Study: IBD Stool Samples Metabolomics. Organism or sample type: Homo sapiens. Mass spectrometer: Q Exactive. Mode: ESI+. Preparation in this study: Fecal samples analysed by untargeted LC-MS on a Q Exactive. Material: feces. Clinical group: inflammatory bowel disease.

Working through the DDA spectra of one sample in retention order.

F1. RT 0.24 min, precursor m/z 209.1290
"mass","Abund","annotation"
"55.0548","380","C4H7+"
"70.0655","72","C4H8N+"
"83.0494","140","C5H7O+"
"84.0810","107","C5H10N+"
"86.0966","118","C5H12N+"
"101.0599","771","C5H9O2+"
"109.0763","630","C6H9N2+"
"110.0603","999","C6H8NO+"
"124.9230","68",""
"209.1289","566","precursor"
Call: The ion is C11H17N2O2+.

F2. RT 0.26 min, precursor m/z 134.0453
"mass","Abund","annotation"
"61.0111","61",""
"70.0655","226",""
"74.0240","999","C2H4NO2+"
"87.0265","112",""
"88.0395","726","C3H6NO2+"
"88.0758","25",""
"89.0428","29",""
"116.0345","95","C4H6NO3+"
"116.0709","120",""
"134.0452","62","precursor"
Call: Aspartic acid, NC(CC(=O)O)C(=O)O; C4H7NO4, [M+H]+. No standard was run. Class: Carboxylic acids and derivatives.
Candidates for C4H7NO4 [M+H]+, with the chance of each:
  Aspartic acid, NC(CC(=O)O)C(=O)O (0.95)
  not listed (0.05)

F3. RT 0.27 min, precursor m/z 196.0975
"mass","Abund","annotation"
"55.0548","291","C4H7+"
"59.0496","49","C3H7O+"
"83.0493","113","C5H7O+"
"96.0445","999","C5H6NO+"
"97.0479","56",""
"101.0599","646","C5H9O2+"
"102.0632","37",""
"196.0975","824","precursor"
Call: The ion is C10H14NO3+.
Candidates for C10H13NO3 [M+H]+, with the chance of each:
  5-(4-oxo-1-pyridinyl)pentanoic acid, O=C(O)CCCCn1ccc(=O)cc1 (0.14)
  O=C([O-])CCCC[n+]1cccc(O)c1 (in silico) (0.03)
  not listed (0.83)

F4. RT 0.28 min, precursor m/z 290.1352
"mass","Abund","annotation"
"70.0655","21","C4H8N+"
"84.0810","43","C5H10N+"
"86.0602","22","C4H8NO+"
"87.0442","45","C4H7O2+"
"144.0659","32","C6H10NO3+"
"146.0928","159","C5H12N3O2+"
"200.1036","72","C8H14N3O3+"
"212.1033","23","C9H14N3O3+"
"272.1247","91","C11H18N3O5+"
"290.1350","999","precursor"
Call: The ion is C11H20N3O6+.

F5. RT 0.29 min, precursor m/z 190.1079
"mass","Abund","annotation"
"72.0811","697","C4H10N+"
"84.0810","350","C5H10N+"
"101.0599","667","C5H9O2+"
"112.0759","297","C6H10NO+"
"126.0917","899","C7H12NO+"
"130.0504","464","C5H8NO3+"
"130.0867","511","C6H12NO2+"
"144.1023","596","C7H14NO2+"
"172.0971","323","C8H14NO3+"
"190.1079","999","precursor"
Call: The ion is C8H16NO4+. Class: Carboxylic acids and derivatives.

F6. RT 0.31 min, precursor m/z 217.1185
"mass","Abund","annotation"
"70.0655","201","C4H8N+"
"74.0604","467","C3H8NO+"
"86.0966","536","C5H12N+"
"100.0758","111","C5H10NO+"
"101.0599","99","C5H9O2+"
"116.0709","999","C5H10NO2+"
"172.0607","120","C7H10NO4+"
"172.0971","112","C8H14NO3+"
"200.1288","106",""
"217.1186","328","precursor"
Call: The ion is C9H17N2O4+. Class: Carboxylic acids and derivatives.

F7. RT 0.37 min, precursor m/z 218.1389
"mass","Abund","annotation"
"55.0548","91","C4H7+"
"72.0811","144","C4H10N+"
"74.0604","147","C3H8NO+"
"100.0758","82","C5H10NO+"
"101.0599","379","C5H9O2+"
"118.0865","137","C5H12NO2+"
"138.0918","78","C8H12NO+"
"154.1230","59","C9H16NO+"
"182.1181","162","C10H16NO2+"
"218.1389","999","precursor"
Call: The ion is C10H20NO4+.

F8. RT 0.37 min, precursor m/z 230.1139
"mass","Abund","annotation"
"70.0655","214","C4H8N+"
"72.0812","70","C4H10N+"
"81.0337","150","C5H5O+"
"86.0966","185","C5H12N+"
"87.0442","54","C4H7O2+"
"138.1031","82","C7H12N3+"
"140.0712","62","C7H10NO2+"
"182.0818","66",""
"184.1086","79","C8H14N3O2+"
"230.1133","999","precursor"
Call: Likely formula C9H15N3O4 ([M+H]+, ion C9H16N3O4+).

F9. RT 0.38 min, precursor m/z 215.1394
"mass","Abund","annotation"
"70.0655","999","C4H8N+"
"72.0811","282","C4H10N+"
"84.0810","96","C5H10N+"
"116.0709","504","C5H10NO2+"
"152.0710","75","C8H10NO2+"
"169.1340","52","C9H17N2O+"
"196.1087","85",""
"198.0768","68",""
"198.1495","68",""
"215.1393","376","precursor"
Call: Likely formula C10H18N2O3 ([M+H]+, ion C10H19N2O3+). Class: Carboxylic acids and derivatives.
Candidates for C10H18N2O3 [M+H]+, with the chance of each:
  H-Pro-Val-OH, CC(C)C(NC(=O)C1CCCN1)C(=O)O (0.16)
  not listed (0.84)

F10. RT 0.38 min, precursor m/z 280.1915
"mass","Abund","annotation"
"58.0657","999","C3H8N+"
"70.0655","167","C4H8N+"
"84.0810","282","C5H10N+"
"86.0966","188","C5H12N+"
"101.0600","338","C5H9O2+"
"110.0715","165",""
"120.0811","704","C8H10N+"
"182.0817","234","C9H12NO3+"
"262.1805","206","C16H24NO2+"
"280.1903","277","precursor"
Call: The ion is C16H26NO3+.

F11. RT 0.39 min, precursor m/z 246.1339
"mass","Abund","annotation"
"70.0655","426","C4H8N+"
"72.0811","659","C4H10N+"
"84.0810","297","C5H10N+"
"86.0966","999","C5H12N+"
"118.0865","211","C5H12NO2+"
"182.1180","212","C10H16NO2+"
"183.1133","336",""
"200.1288","675","C10H18NO3+"
"228.1233","440","C11H18NO4+"
"246.1342","532","precursor"
Call: The ion is C11H20NO5+. Class: Carboxylic acids and derivatives.

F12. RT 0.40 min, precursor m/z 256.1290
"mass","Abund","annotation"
"70.0655","205","C4H8N+"
"84.0810","187","C5H10N+"
"101.0599","158","C5H9O2+"
"111.0555","496","C5H7N2O+"
"180.0659","372","C9H10NO3+"
"196.1085","212","C9H14N3O2+"
"197.0927","192","C9H13N2O3+"
"211.1193","341",""
"222.0764","407",""
"256.1293","999","precursor"
Call: The ion is C11H18N3O4+.

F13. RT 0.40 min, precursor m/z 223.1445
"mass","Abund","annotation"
"55.0548","458","C4H7+"
"59.0497","79","C3H7O+"
"83.0494","151","C5H7O+"
"101.0599","859","C5H9O2+"
"123.0920","992","C7H11N2+"
"124.0954","65",""
"125.0713","84","C6H9N2O+"
"206.0928","91",""
"207.1132","66","C11H15N2O2+"
"223.1444","999","precursor"
Call: The ion is C12H19N2O2+.

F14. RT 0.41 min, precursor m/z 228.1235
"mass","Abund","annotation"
"55.0548","71","C4H7+"
"70.0655","150","C4H8N+"
"83.0494","202","C5H7O+"
"100.1122","134","C6H14N+"
"101.0599","130","C5H9O2+"
"111.0443","999","C6H7O2+"
"118.0865","74","C5H12NO2+"
"182.0929","96",""
"211.1079","138",""
"228.1233","89","precursor"
Call: Likely formula C11H17NO4 ([M+H]+, ion C11H18NO4+).

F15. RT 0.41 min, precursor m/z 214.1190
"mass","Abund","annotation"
"55.0548","79","C4H7+"
"70.0655","197","C4H8N+"
"72.0811","484","C4H10N+"
"101.0599","105","C5H9O2+"
"116.0709","934","C5H10NO2+"
"126.0917","166","C7H12NO+"
"144.1023","126","C7H14NO2+"
"195.0771","94",""
"196.1086","229","C9H14N3O2+"
"214.1190","999","precursor"
Call: Likely formula C9H15N3O3 ([M+H]+, ion C9H16N3O3+).
Candidates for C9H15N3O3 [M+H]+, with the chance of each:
  CC(C)C(NC(=O)C=CC(=N)N)C(=O)O (in silico) (0.10)
  not listed (0.90)

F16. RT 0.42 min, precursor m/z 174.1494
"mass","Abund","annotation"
"58.0656","83","C3H8N+"
"60.0561","107",""
"60.0813","220","C3H10N+"
"70.0655","216","C4H8N+"
"72.0811","80","C4H10N+"
"87.0442","103","C4H7O2+"
"116.0708","129","C5H10NO2+"
"128.0710","184",""
"159.0766","82",""
"174.1492","999","precursor"
Call: The ion is C9H20NO2+.

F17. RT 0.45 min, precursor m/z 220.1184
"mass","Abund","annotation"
"84.0809","194","C5H10N+"
"100.0758","186","C5H10NO+"
"101.0599","212","C5H9O2+"
"102.0552","110","C4H8NO2+"
"112.0759","381","C6H10NO+"
"138.0918","101","C8H12NO+"
"156.1021","999","C8H14NO2+"
"174.1128","339","C8H16NO3+"
"184.0972","203","C9H14NO3+"
"202.1080","580","C9H16NO4+"
Call: Likely formula C9H17NO5 ([M+H]+, ion C9H18NO5+).

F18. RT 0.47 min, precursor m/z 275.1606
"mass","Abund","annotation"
"84.0810","227","C5H10N+"
"86.0966","75","C5H12N+"
"101.0600","71","C5H9O2+"
"112.0759","383","C6H10NO+"
"130.0867","145","C6H12NO2+"
"138.0554","221","C7H8NO2+"
"140.0711","999","C7H10NO2+"
"141.0743","77",""
"173.1289","157","C8H17N2O2+"
"275.1610","97","precursor"
Call: Likely formula C12H22N2O5 ([M+H]+, ion C12H23N2O5+). Class: Carboxylic acids and derivatives.

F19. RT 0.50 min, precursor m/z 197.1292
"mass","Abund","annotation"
"55.0548","89","C4H7+"
"81.0337","385","C5H5O+"
"83.0494","31","C5H7O+"
"96.0445","73","C5H6NO+"
"97.0762","477","C5H9N2+"
"98.0795","19",""
"100.0758","77","C5H10NO+"
"101.0599","123","C5H9O2+"
"152.0709","26","C8H10NO2+"
"197.1291","999","precursor"
Call: Tentative composition C10H17N2O2+.

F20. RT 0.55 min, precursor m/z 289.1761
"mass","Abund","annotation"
"86.0966","219","C5H12N+"
"98.0966","78","C6H12N+"
"101.0599","88","C5H9O2+"
"126.0917","421","C7H12NO+"
"143.1183","149","C7H15N2O+"
"144.1022","999","C7H14NO2+"
"154.0865","541","C8H12NO2+"
"173.1288","317","C8H17N2O2+"
"191.1182","133","C11H15N2O+"
"289.1760","400","precursor"
Call: Likely formula C13H24N2O5 ([M+H]+, ion C13H25N2O5+).
